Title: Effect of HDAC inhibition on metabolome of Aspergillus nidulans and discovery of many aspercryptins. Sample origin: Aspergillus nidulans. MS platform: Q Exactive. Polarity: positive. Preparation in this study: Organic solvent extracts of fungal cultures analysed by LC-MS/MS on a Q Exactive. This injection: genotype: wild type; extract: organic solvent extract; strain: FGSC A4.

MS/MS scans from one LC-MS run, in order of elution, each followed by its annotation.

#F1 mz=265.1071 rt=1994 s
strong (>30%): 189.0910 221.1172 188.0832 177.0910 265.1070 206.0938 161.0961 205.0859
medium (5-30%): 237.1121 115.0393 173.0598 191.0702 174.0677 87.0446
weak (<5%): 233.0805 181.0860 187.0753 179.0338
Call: Composition C14H17O5+; not identified further. Estimated probability 1.00.
Assigned peaks: 265.1070: C14H17O5+ precursor | 237.1121: C13H17O4+ loss of CO | 233.0805: C13H13O4+ loss of CH4O | 221.1172: C13H17O3+ loss of CO2 | 206.0938: C12H14O3+• | 205.0859: C12H13O3+ loss of C2H4O2 | 191.0702: C11H11O3+ loss of C3H6O2 | 189.0910: C12H13O2+ loss of C2H4O3 | 188.0832: C12H12O2+• | 187.0753: C12H11O2+ loss of C2H6O3 | 181.0860: C10H13O3+ loss of C4H4O2 | 179.0338: C9H7O4+ loss of C5H10O | 177.0910: C11H13O2+ loss of C3H4O3 | 173.0598: C11H9O2+ loss of C3H8O3 | 161.0961: C11H13O+ | 115.0393: C5H7O3+ | 87.0446: C4H7O2+

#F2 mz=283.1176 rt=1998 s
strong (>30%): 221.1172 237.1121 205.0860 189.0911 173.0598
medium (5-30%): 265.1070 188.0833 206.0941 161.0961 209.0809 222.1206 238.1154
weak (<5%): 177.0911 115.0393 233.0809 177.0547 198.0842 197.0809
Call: Ion C14H19O6+, likely [M+H]+ of C14H18O6; structure open. Estimated probability 0.89.
Assigned peaks: 265.1070: C14H17O5+ loss of H2O | 237.1121: C13H17O4+ loss of CH2O2 | 221.1172: C13H17O3+ loss of CH2O3 | 209.0809: C11H13O4+ loss of C3H6O2 | 206.0941: C12H14O3+• | 205.0860: C12H13O3+ loss of C2H6O3 | 189.0911: C12H13O2+ loss of C2H6O4 | 188.0833: C12H12O2+• | 177.0911: C11H13O2+ | 173.0598: C11H9O2+ | 161.0961: C11H13O+

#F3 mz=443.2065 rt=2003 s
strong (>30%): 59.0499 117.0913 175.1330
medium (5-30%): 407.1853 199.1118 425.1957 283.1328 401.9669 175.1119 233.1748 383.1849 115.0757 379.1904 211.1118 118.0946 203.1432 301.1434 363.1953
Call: The ion is best explained as C25H31O7+.
Assigned peaks: 425.1957: C25H29O6+ loss of H2O | 407.1853: C25H27O5+ loss of 2 H2O | 383.1849: C23H27O5+ loss of C2H4O2 | 379.1904: C24H27O4+ loss of CH2O2 + H2O | 363.1953: C24H27O3+ loss of CH4O4 | 301.1434: C18H21O4+ | 283.1328: C18H19O3+ | 211.1118: C15H15O+ | 203.1432: C14H19O+ | 199.1118: C14H15O+ | 175.1330: C9H19O3+ | 175.1119: C12H15O+ | 117.0913: C6H13O2+ | 115.0757: C6H11O2+ | 59.0499: C3H7O+

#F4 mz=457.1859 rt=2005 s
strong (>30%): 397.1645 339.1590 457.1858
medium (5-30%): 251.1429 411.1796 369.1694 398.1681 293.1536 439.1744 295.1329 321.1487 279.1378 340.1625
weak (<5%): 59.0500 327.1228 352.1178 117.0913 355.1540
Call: Composition C25H29O8+; not identified further. Estimated probability 0.99.
Assigned peaks: 457.1858: C25H29O8+ precursor | 397.1645: C23H25O6+ loss of C2H4O2 | 369.1694: C22H25O5+ loss of C3H4O3 | 339.1590: C21H23O4+ | 327.1228: C19H19O5+ | 321.1487: C21H21O3+ | 295.1329: C19H19O3+ | 293.1536: C20H21O2+ | 279.1378: C19H19O2+ | 251.1429: C18H19O+ | 117.0913: C6H13O2+ | 59.0500: C3H7O+

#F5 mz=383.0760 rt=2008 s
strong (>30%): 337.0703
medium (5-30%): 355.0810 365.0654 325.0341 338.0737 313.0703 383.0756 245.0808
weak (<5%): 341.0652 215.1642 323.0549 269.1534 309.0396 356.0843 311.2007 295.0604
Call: Composition C20H15O8+; not identified further. Estimated probability 0.98.
Assigned peaks: 383.0756: C20H15O8+ precursor | 365.0654: C20H13O7+ loss of H2O | 355.0810: C19H15O7+ loss of CO | 341.0652: C18H13O7+ loss of C2H2O | 337.0703: C19H13O6+ loss of CH2O2 | 325.0341: C17H9O7+ loss of C3H6O | 313.0703: C17H13O6+ loss of C3H2O2

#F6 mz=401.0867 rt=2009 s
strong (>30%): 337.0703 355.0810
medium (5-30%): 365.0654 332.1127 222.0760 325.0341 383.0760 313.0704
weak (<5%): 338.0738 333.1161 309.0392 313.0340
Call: Ion C20H17O9+, likely [M+H]+ of C20H16O9; structure open. Likely class: Anthracenes. Estimated probability 0.99.
Structure candidates for C20H16O9 [M+H]+, most likely first: 0.40 Paeciloquinone B, CC(=O)CCC(C(=O)O)c1c(O)cc2c(c1O)C(=O)c1c(O)cc(O)cc1C2=O | 0.60 none of these
Assigned peaks: 383.0760: C20H15O8+ loss of H2O | 365.0654: C20H13O7+ loss of 2 H2O | 355.0810: C19H15O7+ loss of CH2O2 | 337.0703: C19H13O6+ loss of CH2O2 + H2O | 325.0341: C17H9O7+ loss of C3H8O2 | 313.0704: C17H13O6+ loss of C3H4O3

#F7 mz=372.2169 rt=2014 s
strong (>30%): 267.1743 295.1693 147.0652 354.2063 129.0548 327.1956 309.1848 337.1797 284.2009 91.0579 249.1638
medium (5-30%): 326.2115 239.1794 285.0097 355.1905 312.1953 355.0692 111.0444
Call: Composition C22H30NO4+; not identified further. Estimated probability 0.99.
Assigned peaks: 355.1905: C22H27O4+ loss of NH3 | 354.2063: C22H28NO3+ loss of H2O | 337.1797: C22H25O3+ loss of H2O + NH3 | 327.1956: C21H27O3+ loss of CH3NO | 326.2115: C21H28NO2+ loss of CH2O2 | 309.1848: C21H25O2+ loss of CH5NO2 | 295.1693: C20H23O2+ loss of C2H7NO2 | 284.2009: C19H26NO+ loss of C3H4O3 | 267.1743: C19H23O+ | 249.1638: C19H21+ | 239.1794: C18H23+ | 147.0652: C6H11O4+ | 129.0548: C6H9O3+ | 111.0444: C6H7O2+

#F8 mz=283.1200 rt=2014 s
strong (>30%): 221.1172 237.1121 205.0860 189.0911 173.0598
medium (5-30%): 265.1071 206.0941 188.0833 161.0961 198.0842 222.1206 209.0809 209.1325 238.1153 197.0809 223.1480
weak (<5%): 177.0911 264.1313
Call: No confident match or formula.

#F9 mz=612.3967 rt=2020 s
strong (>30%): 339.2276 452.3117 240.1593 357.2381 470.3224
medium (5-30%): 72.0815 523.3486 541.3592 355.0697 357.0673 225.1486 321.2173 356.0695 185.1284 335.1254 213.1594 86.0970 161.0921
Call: Ion C30H54N5O8+, likely [M+H]+ of C30H53N5O8; structure open. Likely class: Peptidomimetics. Estimated probability 1.00.
Assigned peaks: 541.3592: C27H49N4O7+ loss of C3H5NO | 523.3486: C27H47N4O6+ loss of C3H7NO2 | 470.3224: C24H44N3O6+ | 452.3117: C24H42N3O5+ | 335.1254: C16H19N2O6+ | 321.2173: C18H29N2O3+ | 240.1593: C13H22NO3+ | 225.1486: C13H21O3+ | 185.1284: C9H17N2O2+ | 161.0921: C6H13N2O3+ | 86.0970: C5H12N+ | 72.0815: C4H10N+

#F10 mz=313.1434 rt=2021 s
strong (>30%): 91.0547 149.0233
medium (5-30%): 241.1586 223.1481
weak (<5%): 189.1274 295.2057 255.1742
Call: Composition C19H21O4+; not identified further. Likely class: Benzene and substituted derivatives. Estimated probability 1.00.
Assigned peaks: 241.1586: C17H21O+ loss of C2O3 | 223.1481: C17H19+ loss of C2H2O4 | 189.1274: C13H17O+ | 149.0233: C8H5O3+ | 91.0547: C7H7+

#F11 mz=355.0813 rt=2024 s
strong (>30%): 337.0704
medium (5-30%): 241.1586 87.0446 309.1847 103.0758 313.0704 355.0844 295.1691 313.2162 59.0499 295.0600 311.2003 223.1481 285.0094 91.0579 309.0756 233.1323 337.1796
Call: Ion C19H15O7+, likely [M+H]+ of C19H14O7; structure open. Estimated probability 0.97.
Assigned peaks: 355.0844: C19H15O7+ precursor | 337.0704: C19H13O6+ loss of H2O | 313.0704: C17H13O6+ loss of C2H2O | 309.0756: C18H13O5+ loss of CH2O2 | 295.0600: C17H11O5+ loss of C2H4O2 | 87.0446: C4H7O2+ | 59.0499: C3H7O+

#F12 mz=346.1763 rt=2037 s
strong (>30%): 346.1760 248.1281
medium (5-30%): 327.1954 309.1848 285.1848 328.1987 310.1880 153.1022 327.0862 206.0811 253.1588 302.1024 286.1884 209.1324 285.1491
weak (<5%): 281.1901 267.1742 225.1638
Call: Unknown.

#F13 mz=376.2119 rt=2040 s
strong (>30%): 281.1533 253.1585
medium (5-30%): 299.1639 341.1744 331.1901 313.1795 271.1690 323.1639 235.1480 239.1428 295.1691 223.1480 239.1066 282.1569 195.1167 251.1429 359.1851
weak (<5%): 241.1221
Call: Composition C21H30NO5+; not identified further. Estimated probability 0.99.
Assigned peaks: 359.1851: C21H27O5+ loss of NH3 | 341.1744: C21H25O4+ loss of H2O + NH3 | 331.1901: C20H27O4+ loss of CH3NO | 323.1639: C21H23O3+ loss of 2 H2O + NH3 | 313.1795: C20H25O3+ loss of CH5NO2 | 299.1639: C19H23O3+ loss of C2H7NO2 | 295.1691: C20H23O2+ loss of CH7NO3 | 281.1533: C19H21O2+ loss of C2H9NO3 | 271.1690: C18H23O2+ | 253.1585: C18H21O+ | 251.1429: C18H19O+ | 241.1221: C16H17O2+ | 239.1428: C17H19O+ | 235.1480: C18H19+ | 223.1480: C17H19+ | 195.1167: C15H15+

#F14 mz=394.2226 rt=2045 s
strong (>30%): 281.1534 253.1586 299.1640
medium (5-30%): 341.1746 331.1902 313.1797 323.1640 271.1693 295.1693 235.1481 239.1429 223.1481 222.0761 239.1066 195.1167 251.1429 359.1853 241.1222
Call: Ion C21H32NO6+, likely [M+NH4]+ of C21H28O6; structure open. Estimated probability 0.99.
Assigned peaks: 359.1853: C21H27O5+ loss of H2O + NH3 | 341.1746: C21H25O4+ loss of 2 H2O + NH3 | 331.1902: C20H27O4+ loss of CH5NO2 | 323.1640: C21H23O3+ loss of H9NO3 | 313.1797: C20H25O3+ loss of CH7NO3 | 299.1640: C19H23O3+ loss of C2H9NO3 | 295.1693: C20H23O2+ loss of CH9NO4 | 281.1534: C19H21O2+ | 271.1693: C18H23O2+ | 253.1586: C18H21O+ | 251.1429: C18H19O+ | 235.1481: C18H19+ | 222.0761: C11H12NO4+ | 195.1167: C15H15+

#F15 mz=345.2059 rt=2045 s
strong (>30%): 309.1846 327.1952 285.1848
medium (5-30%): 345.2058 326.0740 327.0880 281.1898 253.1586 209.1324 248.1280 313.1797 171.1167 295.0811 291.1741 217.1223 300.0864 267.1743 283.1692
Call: Ion C21H29O4+, likely [M+H]+ of C21H28O4; structure open. Estimated probability 0.73.
Assigned peaks: 345.2058: C21H29O4+ precursor | 327.1952: C21H27O3+ loss of H2O | 313.1797: C20H25O3+ loss of CH4O | 309.1846: C21H25O2+ loss of 2 H2O | 291.1741: C21H23O+ loss of 3 H2O | 285.1848: C19H25O2+ loss of C2H4O2 | 283.1692: C19H23O2+ loss of C2H6O2 | 281.1898: C20H25O+ loss of CH2O2 + H2O | 267.1743: C19H23O+ loss of C2H6O3 | 253.1586: C18H21O+ loss of C3H8O3 | 217.1223: C14H17O2+ | 209.1324: C16H17+ | 171.1167: C13H15+

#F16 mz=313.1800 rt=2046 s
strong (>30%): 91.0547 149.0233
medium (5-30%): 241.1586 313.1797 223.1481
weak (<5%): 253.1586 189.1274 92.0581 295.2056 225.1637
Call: Composition C20H25O3+; not identified further. Estimated probability 1.00.
Assigned peaks: 313.1797: C20H25O3+ precursor | 241.1586: C17H21O+ loss of C3H4O2 | 223.1481: C17H19+ loss of C3H6O3 | 149.0233: C8H5O3+ | 91.0547: C7H7+

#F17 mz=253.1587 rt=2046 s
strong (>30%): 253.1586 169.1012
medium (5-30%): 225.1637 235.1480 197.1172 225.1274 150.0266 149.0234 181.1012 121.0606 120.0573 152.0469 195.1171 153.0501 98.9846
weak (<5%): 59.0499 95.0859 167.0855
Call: Composition C18H21O+; not identified further. Estimated probability 1.00.
Assigned peaks: 253.1586: C18H21O+ precursor | 235.1480: C18H19+ loss of H2O | 225.1637: C17H21+ loss of CO | 225.1274: C16H17O+ loss of C2H4 | 195.1171: C15H15+ loss of C3H6O | 181.1012: C14H13+ loss of C4H8O | 169.1012: C13H13+ loss of C5H8O | 167.0855: C13H11+ loss of C5H10O | 120.0573: C8H8O+• | 95.0859: C7H11+ | 59.0499: C3H7O+

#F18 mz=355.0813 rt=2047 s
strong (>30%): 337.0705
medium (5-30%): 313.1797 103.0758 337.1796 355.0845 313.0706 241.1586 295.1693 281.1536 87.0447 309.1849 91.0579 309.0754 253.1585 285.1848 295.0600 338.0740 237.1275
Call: Ion C19H15O7+, likely [M+H]+ of C19H14O7; structure open. Estimated probability 0.96.
Assigned peaks: 355.0845: C19H15O7+ precursor | 337.0705: C19H13O6+ loss of H2O | 313.0706: C17H13O6+ loss of C2H2O | 309.0754: C18H13O5+ loss of CH2O2 | 295.0600: C17H11O5+ loss of C2H4O2 | 87.0447: C4H7O2+

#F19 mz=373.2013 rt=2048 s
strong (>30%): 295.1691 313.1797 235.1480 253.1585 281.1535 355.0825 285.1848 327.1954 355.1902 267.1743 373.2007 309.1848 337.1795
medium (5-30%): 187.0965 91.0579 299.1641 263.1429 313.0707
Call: Composition C22H29O5+; not identified further. Estimated probability 1.00.
Assigned peaks: 373.2007: C22H29O5+ precursor | 355.1902: C22H27O4+ loss of H2O | 337.1795: C22H25O3+ loss of 2 H2O | 327.1954: C21H27O3+ loss of CH2O2 | 313.1797: C20H25O3+ loss of C2H4O2 | 309.1848: C21H25O2+ loss of CH2O2 + H2O | 299.1641: C19H23O3+ loss of C3H6O2 | 295.1691: C20H23O2+ loss of C2H6O3 | 285.1848: C19H25O2+ loss of C3H4O3 | 281.1535: C19H21O2+ loss of C3H8O3 | 267.1743: C19H23O+ | 263.1429: C19H19O+ | 253.1585: C18H21O+ | 235.1480: C18H19+ | 187.0965: C9H15O4+

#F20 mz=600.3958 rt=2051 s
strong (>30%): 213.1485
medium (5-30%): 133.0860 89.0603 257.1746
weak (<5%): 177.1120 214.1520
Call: Ion C28H58NO12+, likely [M+NH4]+ of C28H54O12; structure open. Estimated probability 0.99.
Assigned peaks: 257.1746: C14H25O4+ | 213.1485: C12H21O3+ | 133.0860: C6H13O3+ | 89.0603: C4H9O2+

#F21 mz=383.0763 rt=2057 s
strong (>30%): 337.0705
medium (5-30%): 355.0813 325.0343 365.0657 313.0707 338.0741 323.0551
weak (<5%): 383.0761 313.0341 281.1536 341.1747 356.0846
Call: Composition C20H15O8+; not identified further. Estimated probability 0.98.
Assigned peaks: 383.0761: C20H15O8+ precursor | 365.0657: C20H13O7+ loss of H2O | 355.0813: C19H15O7+ loss of CO | 337.0705: C19H13O6+ loss of CH2O2 | 325.0343: C17H9O7+ loss of C3H6O | 323.0551: C18H11O6+ loss of C2H4O2 | 313.0707: C17H13O6+ loss of C3H2O2

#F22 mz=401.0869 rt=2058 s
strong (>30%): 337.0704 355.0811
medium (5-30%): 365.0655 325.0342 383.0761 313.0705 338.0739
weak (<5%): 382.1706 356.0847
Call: Composition C20H17O9+; not identified further. Likely class: Anthracenes. Estimated probability 1.00.
Assigned peaks: 383.0761: C20H15O8+ loss of H2O | 365.0655: C20H13O7+ loss of 2 H2O | 355.0811: C19H15O7+ loss of CH2O2 | 337.0704: C19H13O6+ loss of CH2O2 + H2O | 325.0342: C17H9O7+ loss of C3H8O2 | 313.0705: C17H13O6+ loss of C3H4O3

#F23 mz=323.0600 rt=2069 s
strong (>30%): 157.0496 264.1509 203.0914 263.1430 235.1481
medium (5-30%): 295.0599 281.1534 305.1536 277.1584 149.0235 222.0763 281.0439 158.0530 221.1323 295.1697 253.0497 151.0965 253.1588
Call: Unknown.

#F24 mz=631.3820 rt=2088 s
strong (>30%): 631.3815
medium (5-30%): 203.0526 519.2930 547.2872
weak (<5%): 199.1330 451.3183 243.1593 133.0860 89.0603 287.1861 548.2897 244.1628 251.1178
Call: Ion C34H56NaO9+, likely [M+Na]+ of C34H56O9; structure open. Likely class: Steroids and steroid derivatives. Estimated probability 0.99.
Assigned peaks: 631.3815: C34H56NaO9+ precursor | 547.2872: C28H44NaO9+ loss of C6H12 | 519.2930: C27H44NaO8+ | 451.3183: C28H44NaO3+ | 287.1861: C15H27O5+ | 243.1593: C13H23O4+ | 203.0526: C6H12NaO6+ | 199.1330: C11H19O3+

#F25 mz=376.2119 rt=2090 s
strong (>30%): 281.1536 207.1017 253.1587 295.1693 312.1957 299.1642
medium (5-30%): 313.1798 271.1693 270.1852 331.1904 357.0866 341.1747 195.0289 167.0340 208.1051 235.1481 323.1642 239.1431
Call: Composition C21H30NO5+; not identified further. Estimated probability 0.99.
Assigned peaks: 341.1747: C21H25O4+ loss of H2O + NH3 | 331.1904: C20H27O4+ loss of CH3NO | 323.1642: C21H23O3+ loss of 2 H2O + NH3 | 313.1798: C20H25O3+ loss of CH5NO2 | 312.1957: C20H26NO2+ loss of CH2O2 + H2O | 299.1642: C19H23O3+ loss of C2H7NO2 | 295.1693: C20H23O2+ loss of CH7NO3 | 281.1536: C19H21O2+ loss of C2H9NO3 | 271.1693: C18H23O2+ | 270.1852: C18H24NO+ | 253.1587: C18H21O+ | 239.1431: C17H19O+ | 235.1481: C18H19+ | 207.1017: C12H15O3+ | 195.0289: C9H7O5+ | 167.0340: C8H7O4+

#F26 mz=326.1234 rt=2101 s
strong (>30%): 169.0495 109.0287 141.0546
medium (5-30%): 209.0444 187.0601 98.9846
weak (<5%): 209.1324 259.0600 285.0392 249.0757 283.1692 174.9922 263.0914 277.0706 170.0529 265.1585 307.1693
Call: Ion C15H20NO7+, likely [M+NH4]+ of C15H16O7; structure open. Estimated probability 0.99.
Assigned peaks: 259.0600: C14H11O5+ loss of CH9NO2 | 209.0444: C10H9O5+ | 187.0601: C8H11O5+ | 169.0495: C8H9O4+ | 141.0546: C7H9O3+ | 109.0287: C6H5O2+

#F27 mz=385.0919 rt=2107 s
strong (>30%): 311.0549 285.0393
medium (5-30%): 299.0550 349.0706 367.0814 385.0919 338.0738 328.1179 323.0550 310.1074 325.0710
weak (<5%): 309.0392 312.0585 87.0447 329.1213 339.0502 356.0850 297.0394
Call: Composition C20H17O8+; not identified further. Likely class: Anthracenes. Estimated probability 1.00.
Assigned peaks: 385.0919: C20H17O8+ precursor | 367.0814: C20H15O7+ loss of H2O | 349.0706: C20H13O6+ loss of 2 H2O | 325.0710: C18H13O6+ loss of C2H4O2 | 323.0550: C18H11O6+ loss of C2H6O2 | 311.0549: C17H11O6+ loss of C3H6O2 | 309.0392: C17H9O6+ loss of C3H8O2 | 299.0550: C16H11O6+ loss of C4H6O2 | 285.0393: C15H9O6+

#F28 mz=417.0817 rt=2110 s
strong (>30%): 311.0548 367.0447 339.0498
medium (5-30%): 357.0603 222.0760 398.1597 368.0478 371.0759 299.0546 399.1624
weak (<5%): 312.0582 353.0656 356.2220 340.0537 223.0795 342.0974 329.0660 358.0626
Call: Ion C20H17O10+, likely [M+H]+ of C20H16O10; structure open. Estimated probability 0.94.
Assigned peaks: 371.0759: C19H15O8+ loss of CH2O2 | 367.0447: C19H11O8+ loss of CH6O2 | 357.0603: C18H13O8+ loss of C2H4O2 | 353.0656: C19H13O7+ loss of CH2O2 + H2O | 339.0498: C18H11O7+ loss of C2H6O3 | 311.0548: C17H11O6+

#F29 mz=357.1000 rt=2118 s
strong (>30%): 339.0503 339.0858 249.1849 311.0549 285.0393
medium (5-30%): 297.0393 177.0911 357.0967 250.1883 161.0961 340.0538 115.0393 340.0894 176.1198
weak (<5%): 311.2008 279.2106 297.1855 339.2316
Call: No annotation.
